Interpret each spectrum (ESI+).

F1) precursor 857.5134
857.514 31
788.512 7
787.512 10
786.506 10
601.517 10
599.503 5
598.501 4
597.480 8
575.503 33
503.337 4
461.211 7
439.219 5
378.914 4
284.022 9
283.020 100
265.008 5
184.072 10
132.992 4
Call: C43H79NaO13P+; most likely C43H79O13P as [M+Na]+. No structure assigned. Likely class: Glycerophospholipids. Retention 557 s.
Peak formulas, by exact mass: 265.008 C6H11NaO8P+; 283.020 C6H13NaO9P+; 503.337 C30H47O6+; 786.506 C42H75O11P+•

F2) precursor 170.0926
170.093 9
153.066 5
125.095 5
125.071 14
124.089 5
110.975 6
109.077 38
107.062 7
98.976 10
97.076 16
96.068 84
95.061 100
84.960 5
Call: Composition C7H12N3O2+; not identified further. Possibly formed in the source. Retention 14 s.
Peak formulas, by exact mass: 95.061 C5H7N2+ (C2H5NO2 lost); 97.076 C5H9N2+ (C2H3NO2 lost); 109.077 C6H9N2+ (CH3NO2 lost); 125.071 C6H9N2O+ (CH3NO lost); 153.066 C7H9N2O2+ (NH3 lost); 170.093 C7H12N3O2+ (precursor)

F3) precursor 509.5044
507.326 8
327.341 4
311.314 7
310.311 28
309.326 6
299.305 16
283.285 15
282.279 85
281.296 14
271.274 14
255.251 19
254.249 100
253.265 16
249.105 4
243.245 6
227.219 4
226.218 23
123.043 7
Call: C32H65N2O2+; most likely C32H64N2O2 as [M+H]+. No structure assigned. Likely class: Fatty Acyls. Retention 677 s.
Peak formulas, by exact mass: 226.218 C14H28NO+; 254.249 C16H32NO+; 271.274 C16H35N2O+; 281.296 C18H37N2+; 282.279 C18H36NO+; 299.305 C18H39N2O+; 309.326 C20H41N2+; 310.311 C20H40NO+ (C12H25NO lost)
Ranked candidates for C32H64N2O2 [M+H]+: N-[2-(tetradecanoylamino)ethyl]hexadecanamide, CCCCCCCCCCCCCCCC(=O)NCCNC(=O)CCCCCCCCCCCCC, p=0.50; something else, p=0.50

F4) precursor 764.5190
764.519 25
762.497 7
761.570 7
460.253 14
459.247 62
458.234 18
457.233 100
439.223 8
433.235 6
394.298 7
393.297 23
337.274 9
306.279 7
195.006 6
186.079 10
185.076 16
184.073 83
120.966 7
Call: Formula only (level 4): ion C43H75NO8P+; adduct uncertain. Retention 586 s.
Peak formulas, by exact mass: 184.073 C5H15NO4P+; 195.006 C5H8O6P+; 306.279 C20H36NO+; 337.274 C21H37O3+; 433.235 C21H38O7P+; 457.233 C23H38O7P+; 764.519 C43H75NO8P+ (precursor)

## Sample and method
Instrument: maXis
This injection: blank injection
This injection: extract: ethanol; method: C18 RP-UPLC, Bruker maXis Impact QTOF; material: food
Project: ONR - Human Diet - QTOF
Tags: food
Repository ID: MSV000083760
